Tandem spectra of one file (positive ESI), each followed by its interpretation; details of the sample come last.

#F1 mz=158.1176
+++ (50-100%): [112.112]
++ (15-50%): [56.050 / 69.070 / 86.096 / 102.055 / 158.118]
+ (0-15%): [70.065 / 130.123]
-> Ion C8H16NO2+, likely [M+H]+ of C8H15NO2; structure open. Class: Carboxylic acids and derivatives. RT = 544 s.
Structure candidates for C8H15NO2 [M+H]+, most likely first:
  2-(ethenylamino)-4-methylpentanoic acid, C=CNC(CC(C)C)C(=O)O, p=0.13
  2-methyl-4-(2-methylpropyl)-1,3-oxazolidin-5-one, CC(C)CC1NC(C)OC1=O, p=0.04
  something else, p=0.83
Peak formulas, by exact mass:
  m/z 158.118 C8H16NO2+ precursor
  m/z 130.123 C7H16NO+
  m/z 112.112 C7H14N+
  m/z 102.055 C4H8NO2+
  m/z 86.096 C5H12N+
  m/z 70.065 C4H8N+
  m/z 69.070 C5H9+
  m/z 56.050 C3H6N+

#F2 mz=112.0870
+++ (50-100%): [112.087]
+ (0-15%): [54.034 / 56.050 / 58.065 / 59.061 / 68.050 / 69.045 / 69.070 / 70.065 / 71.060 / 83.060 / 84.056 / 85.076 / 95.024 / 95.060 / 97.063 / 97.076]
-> Ion formula C5H10N3+; adduct and structure open. RT = 544 s.
Peak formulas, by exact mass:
  m/z 112.087 C5H10N3+ precursor
  m/z 95.060 C5H7N2+
  m/z 85.076 C4H9N2+
  m/z 84.056 C3H6N3+
  m/z 83.060 C4H7N2+
  m/z 71.060 C3H7N2+
  m/z 70.065 C4H8N+
  m/z 69.045 C3H5N2+
  m/z 68.050 C4H6N+
  m/z 59.061 C2H7N2+
  m/z 58.065 C3H8N+
  m/z 56.050 C3H6N+
  m/z 54.034 C3H4N+

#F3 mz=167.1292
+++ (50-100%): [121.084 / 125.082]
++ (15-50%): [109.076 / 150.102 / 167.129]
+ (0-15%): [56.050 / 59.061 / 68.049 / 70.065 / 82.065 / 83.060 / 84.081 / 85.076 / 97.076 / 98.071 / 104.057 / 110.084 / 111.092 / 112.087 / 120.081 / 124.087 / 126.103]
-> Ion formula C8H15N4+; adduct and structure open. RT = 544 s.
Peak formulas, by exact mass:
  m/z 167.129 C8H15N4+ precursor
  m/z 150.102 C8H12N3+
  m/z 126.103 C6H12N3+
  m/z 125.082 C5H9N4+
  m/z 124.087 C6H10N3+
  m/z 112.087 C5H10N3+
  m/z 111.092 C6H11N2+
  m/z 109.076 C6H9N2+
  m/z 98.071 C4H8N3+
  m/z 97.076 C5H9N2+
  m/z 85.076 C4H9N2+
  m/z 84.081 C5H10N+
  m/z 83.060 C4H7N2+
  m/z 82.065 C5H8N+
  m/z 70.065 C4H8N+
  m/z 68.049 C4H6N+
  m/z 59.061 C2H7N2+
  m/z 56.050 C3H6N+

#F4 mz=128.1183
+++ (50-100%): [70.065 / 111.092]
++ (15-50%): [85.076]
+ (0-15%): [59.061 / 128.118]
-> Ion C6H14N3+, likely [M+H]+ of C6H13N3; structure open. RT = 545 s.
Structure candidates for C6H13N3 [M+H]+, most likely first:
  2-(2-methyl-4,5-dihydroimidazol-1-yl)ethanamine, CC1=NCCN1CCN, p=0.23
  (2-methyl-1,4,5,6-tetrahydropyrimidin-6-yl)methanamine, CC1=NCCC(CN)N1, p=0.06
  2,6-dimethyl-1,4,5,6-tetrahydropyrimidin-4-amine, CC1=NC(N)CC(C)N1, p=0.04
  something else, p=0.67
Peak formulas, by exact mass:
  m/z 128.118 C6H14N3+ precursor
  m/z 111.092 C6H11N2+
  m/z 85.076 C4H9N2+
  m/z 70.065 C4H8N+
  m/z 59.061 C2H7N2+

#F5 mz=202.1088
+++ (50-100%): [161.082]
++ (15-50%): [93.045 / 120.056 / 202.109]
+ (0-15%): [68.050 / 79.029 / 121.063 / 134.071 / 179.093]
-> Ion formula C10H12N5+; adduct and structure open. RT = 545 s.
Peak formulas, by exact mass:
  m/z 202.109 C10H12N5+ precursor
  m/z 161.082 C8H9N4+
  m/z 134.071 C7H8N3+
  m/z 120.056 C6H6N3+
  m/z 93.045 C5H5N2+
  m/z 79.029 C4H3N2+
  m/z 68.050 C4H6N+

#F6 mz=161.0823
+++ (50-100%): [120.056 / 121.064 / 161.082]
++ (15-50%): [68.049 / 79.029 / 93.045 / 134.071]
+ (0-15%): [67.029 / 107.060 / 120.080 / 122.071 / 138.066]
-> Ion formula C8H9N4+; adduct and structure open. RT = 545 s.
Peak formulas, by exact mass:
  m/z 161.082 C8H9N4+ precursor
  m/z 134.071 C7H8N3+
  m/z 122.071 C6H8N3+
  m/z 121.064 C6H7N3+•
  m/z 120.056 C6H6N3+
  m/z 107.060 C6H7N2+
  m/z 93.045 C5H5N2+
  m/z 79.029 C4H3N2+
  m/z 68.049 C4H6N+
  m/z 67.029 C3H3N2+

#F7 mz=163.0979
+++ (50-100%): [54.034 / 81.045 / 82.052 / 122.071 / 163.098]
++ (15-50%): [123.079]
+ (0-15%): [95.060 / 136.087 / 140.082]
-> Ion formula C8H11N4+; adduct and structure open. RT = 545 s.
Peak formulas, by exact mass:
  m/z 163.098 C8H11N4+ precursor
  m/z 136.087 C7H10N3+
  m/z 123.079 C6H9N3+•
  m/z 122.071 C6H8N3+
  m/z 95.060 C5H7N2+
  m/z 81.045 C4H5N2+
  m/z 54.034 C3H4N+

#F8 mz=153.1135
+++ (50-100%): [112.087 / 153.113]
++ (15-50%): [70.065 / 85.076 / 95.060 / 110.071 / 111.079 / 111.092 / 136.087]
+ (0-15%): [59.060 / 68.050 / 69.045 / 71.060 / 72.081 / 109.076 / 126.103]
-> Ion formula C7H13N4+; adduct and structure open. RT = 546 s.
Peak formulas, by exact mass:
  m/z 153.113 C7H13N4+ precursor
  m/z 136.087 C7H10N3+
  m/z 126.103 C6H12N3+
  m/z 112.087 C5H10N3+
  m/z 111.092 C6H11N2+
  m/z 110.071 C5H8N3+
  m/z 109.076 C6H9N2+
  m/z 95.060 C5H7N2+
  m/z 85.076 C4H9N2+
  m/z 72.081 C4H10N+
  m/z 71.060 C3H7N2+
  m/z 70.065 C4H8N+
  m/z 69.045 C3H5N2+
  m/z 68.050 C4H6N+
  m/z 59.060 C2H7N2+

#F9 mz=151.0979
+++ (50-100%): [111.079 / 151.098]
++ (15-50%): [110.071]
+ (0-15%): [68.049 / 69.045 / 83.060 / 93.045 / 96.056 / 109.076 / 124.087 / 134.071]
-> Ion formula C7H11N4+; adduct and structure open. RT = 546 s.
Peak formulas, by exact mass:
  m/z 151.098 C7H11N4+ precursor
  m/z 134.071 C7H8N3+
  m/z 124.087 C6H10N3+
  m/z 110.071 C5H8N3+
  m/z 109.076 C6H9N2+
  m/z 96.056 C4H6N3+
  m/z 93.045 C5H5N2+
  m/z 83.060 C4H7N2+
  m/z 69.045 C3H5N2+
  m/z 68.049 C4H6N+

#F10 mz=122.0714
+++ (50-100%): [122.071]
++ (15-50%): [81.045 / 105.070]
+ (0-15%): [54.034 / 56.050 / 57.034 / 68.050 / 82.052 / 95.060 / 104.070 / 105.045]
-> Ion formula C6H8N3+; adduct and structure open. RT = 546 s.
Peak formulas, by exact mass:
  m/z 122.071 C6H8N3+ precursor
  m/z 105.045 C6H5N2+
  m/z 95.060 C5H7N2+
  m/z 81.045 C4H5N2+
  m/z 68.050 C4H6N+
  m/z 56.050 C3H6N+
  m/z 54.034 C3H4N+

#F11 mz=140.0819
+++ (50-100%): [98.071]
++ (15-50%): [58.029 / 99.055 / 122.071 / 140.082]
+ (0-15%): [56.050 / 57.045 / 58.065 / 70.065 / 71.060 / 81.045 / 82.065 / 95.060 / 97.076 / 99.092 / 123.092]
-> Ion C6H10N3O+, likely [M+H]+ of C6H9N3O; structure open. RT = 546 s.
Peak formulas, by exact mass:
  m/z 140.082 C6H10N3O+ precursor
  m/z 122.071 C6H8N3+
  m/z 99.055 C4H7N2O+
  m/z 98.071 C4H8N3+
  m/z 97.076 C5H9N2+
  m/z 95.060 C5H7N2+
  m/z 82.065 C5H8N+
  m/z 81.045 C4H5N2+
  m/z 71.060 C3H7N2+
  m/z 70.065 C4H8N+
  m/z 58.065 C3H8N+
  m/z 58.029 C2H4NO+
  m/z 57.045 C2H5N2+
  m/z 56.050 C3H6N+

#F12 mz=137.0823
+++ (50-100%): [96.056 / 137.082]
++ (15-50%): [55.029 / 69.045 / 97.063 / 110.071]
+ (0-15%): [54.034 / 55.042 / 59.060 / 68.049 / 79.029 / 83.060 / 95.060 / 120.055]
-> Ion formula C6H9N4+; adduct and structure open. RT = 546 s.
Peak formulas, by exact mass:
  m/z 137.082 C6H9N4+ precursor
  m/z 120.055 C6H6N3+
  m/z 110.071 C5H8N3+
  m/z 96.056 C4H6N3+
  m/z 95.060 C5H7N2+
  m/z 83.060 C4H7N2+
  m/z 79.029 C4H3N2+
  m/z 69.045 C3H5N2+
  m/z 68.049 C4H6N+
  m/z 59.060 C2H7N2+
  m/z 55.029 C2H3N2+
  m/z 54.034 C3H4N+

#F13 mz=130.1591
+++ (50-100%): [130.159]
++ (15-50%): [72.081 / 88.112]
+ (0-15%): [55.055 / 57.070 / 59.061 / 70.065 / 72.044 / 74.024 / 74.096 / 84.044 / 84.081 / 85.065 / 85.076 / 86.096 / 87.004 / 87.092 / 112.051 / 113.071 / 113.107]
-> Ion formula C8H20N+; adduct and structure open. Class: Organonitrogen compounds. RT = 546 s.
Peak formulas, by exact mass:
  m/z 130.159 C8H20N+ precursor
  m/z 88.112 C5H14N+
  m/z 86.096 C5H12N+
  m/z 74.096 C4H12N+
  m/z 72.081 C4H10N+
  m/z 57.070 C4H9+
  m/z 55.055 C4H7+

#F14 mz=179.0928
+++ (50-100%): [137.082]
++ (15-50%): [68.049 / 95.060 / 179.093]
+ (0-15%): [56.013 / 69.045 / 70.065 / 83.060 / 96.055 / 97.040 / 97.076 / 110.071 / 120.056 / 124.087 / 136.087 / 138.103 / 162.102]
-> Tentative composition C8H11N4O+. RT = 547 s.
Peak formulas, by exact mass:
  m/z 179.093 C8H11N4O+ precursor
  m/z 137.082 C6H9N4+
  m/z 136.087 C7H10N3+
  m/z 124.087 C6H10N3+
  m/z 120.056 C6H6N3+
  m/z 110.071 C5H8N3+
  m/z 97.076 C5H9N2+
  m/z 97.040 C4H5N2O+
  m/z 96.055 C4H6N3+
  m/z 95.060 C5H7N2+
  m/z 83.060 C4H7N2+
  m/z 70.065 C4H8N+
  m/z 69.045 C3H5N2+
  m/z 68.049 C4H6N+
  m/z 56.013 C2H2NO+

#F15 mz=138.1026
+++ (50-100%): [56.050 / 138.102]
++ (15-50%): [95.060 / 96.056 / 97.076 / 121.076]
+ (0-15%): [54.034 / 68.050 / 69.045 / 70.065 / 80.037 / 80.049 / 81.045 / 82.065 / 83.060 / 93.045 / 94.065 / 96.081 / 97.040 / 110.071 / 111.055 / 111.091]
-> Ion formula C7H12N3+; adduct and structure open. RT = 547 s.
Peak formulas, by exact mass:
  m/z 138.102 C7H12N3+ precursor
  m/z 121.076 C7H9N2+
  m/z 111.091 C6H11N2+
  m/z 110.071 C5H8N3+
  m/z 97.076 C5H9N2+
  m/z 96.081 C6H10N+
  m/z 96.056 C4H6N3+
  m/z 95.060 C5H7N2+
  m/z 94.065 C6H8N+
  m/z 93.045 C5H5N2+
  m/z 83.060 C4H7N2+
  m/z 82.065 C5H8N+
  m/z 81.045 C4H5N2+
  m/z 80.049 C5H6N+
  m/z 70.065 C4H8N+
  m/z 69.045 C3H5N2+
  m/z 68.050 C4H6N+
  m/z 56.050 C3H6N+
  m/z 54.034 C3H4N+

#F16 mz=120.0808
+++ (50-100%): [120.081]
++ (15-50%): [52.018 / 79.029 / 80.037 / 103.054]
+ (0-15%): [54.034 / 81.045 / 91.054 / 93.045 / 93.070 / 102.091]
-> Ion formula C8H10N+; adduct and structure open. RT = 547 s.
Peak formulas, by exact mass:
  m/z 120.081 C8H10N+ precursor
  m/z 103.054 C8H7+
  m/z 93.070 C7H9+
  m/z 91.054 C7H7+
  m/z 54.034 C3H4N+
  m/z 52.018 C3H2N+

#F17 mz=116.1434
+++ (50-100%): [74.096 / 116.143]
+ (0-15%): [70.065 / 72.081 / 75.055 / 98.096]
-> Ion C7H18N+, likely [M+H]+ of C7H17N; structure open. Class: Organonitrogen compounds. RT = 547 s.
Structure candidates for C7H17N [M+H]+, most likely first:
  N,N-diethylpropan-2-amine, CCN(CC)C(C)C, p=0.10
  CCCN(CC)CC, p=0.06
  something else, p=0.84
Peak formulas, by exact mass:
  m/z 116.143 C7H18N+ precursor
  m/z 74.096 C4H12N+
  m/z 72.081 C4H10N+

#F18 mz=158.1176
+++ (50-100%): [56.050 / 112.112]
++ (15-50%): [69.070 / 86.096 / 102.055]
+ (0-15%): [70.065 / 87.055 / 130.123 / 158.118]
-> Ion C8H16NO2+, likely [M+H]+ of C8H15NO2; structure open. RT = 548 s.
Structure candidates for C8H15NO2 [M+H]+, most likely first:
  2-(ethenylamino)-4-methylpentanoic acid, C=CNC(CC(C)C)C(=O)O, p=0.13
  2-methyl-4-(2-methylpropyl)-1,3-oxazolidin-5-one, CC(C)CC1NC(C)OC1=O, p=0.04
  something else, p=0.83
Peak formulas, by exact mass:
  m/z 158.118 C8H16NO2+ precursor
  m/z 130.123 C7H16NO+
  m/z 112.112 C7H14N+
  m/z 102.055 C4H8NO2+
  m/z 86.096 C5H12N+
  m/z 70.065 C4H8N+
  m/z 69.070 C5H9+
  m/z 56.050 C3H6N+

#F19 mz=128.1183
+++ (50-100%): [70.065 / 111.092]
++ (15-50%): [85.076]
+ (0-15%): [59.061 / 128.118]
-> Ion formula C6H14N3+; adduct and structure open. RT = 548 s.
Structure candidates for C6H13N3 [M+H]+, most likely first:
  2-(2-methyl-4,5-dihydroimidazol-1-yl)ethanamine, CC1=NCCN1CCN, p=0.10
  something else, p=0.90
Peak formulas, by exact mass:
  m/z 128.118 C6H14N3+ precursor
  m/z 111.092 C6H11N2+
  m/z 85.076 C4H9N2+
  m/z 70.065 C4H8N+
  m/z 59.061 C2H7N2+

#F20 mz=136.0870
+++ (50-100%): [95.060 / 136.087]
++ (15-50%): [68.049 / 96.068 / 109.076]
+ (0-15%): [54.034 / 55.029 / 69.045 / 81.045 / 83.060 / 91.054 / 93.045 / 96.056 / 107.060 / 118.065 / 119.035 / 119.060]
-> Ion formula C7H10N3+; adduct and structure open. RT = 548 s.
Peak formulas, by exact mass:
  m/z 136.087 C7H10N3+ precursor
  m/z 119.060 C7H7N2+
  m/z 109.076 C6H9N2+
  m/z 107.060 C6H7N2+
  m/z 96.056 C4H6N3+
  m/z 95.060 C5H7N2+
  m/z 93.045 C5H5N2+
  m/z 83.060 C4H7N2+
  m/z 81.045 C4H5N2+
  m/z 69.045 C3H5N2+
  m/z 68.049 C4H6N+
  m/z 55.029 C2H3N2+
  m/z 54.034 C3H4N+

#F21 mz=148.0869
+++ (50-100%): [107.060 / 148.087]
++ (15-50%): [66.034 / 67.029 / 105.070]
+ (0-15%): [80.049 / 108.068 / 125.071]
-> Ion formula C8H10N3+; adduct and structure open. RT = 549 s.
Peak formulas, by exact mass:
  m/z 148.087 C8H10N3+ precursor
  m/z 107.060 C6H7N2+
  m/z 80.049 C5H6N+
  m/z 67.029 C3H3N2+
  m/z 66.034 C4H4N+

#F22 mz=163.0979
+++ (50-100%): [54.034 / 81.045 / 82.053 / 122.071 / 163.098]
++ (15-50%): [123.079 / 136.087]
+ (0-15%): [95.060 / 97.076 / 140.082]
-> Ion formula C8H11N4+; adduct and structure open. RT = 549 s.
Peak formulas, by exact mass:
  m/z 163.098 C8H11N4+ precursor
  m/z 136.087 C7H10N3+
  m/z 123.079 C6H9N3+•
  m/z 122.071 C6H8N3+
  m/z 97.076 C5H9N2+
  m/z 95.060 C5H7N2+
  m/z 81.045 C4H5N2+
  m/z 54.034 C3H4N+

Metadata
Source: Mus musculus
MS platform: Q Exactive
Study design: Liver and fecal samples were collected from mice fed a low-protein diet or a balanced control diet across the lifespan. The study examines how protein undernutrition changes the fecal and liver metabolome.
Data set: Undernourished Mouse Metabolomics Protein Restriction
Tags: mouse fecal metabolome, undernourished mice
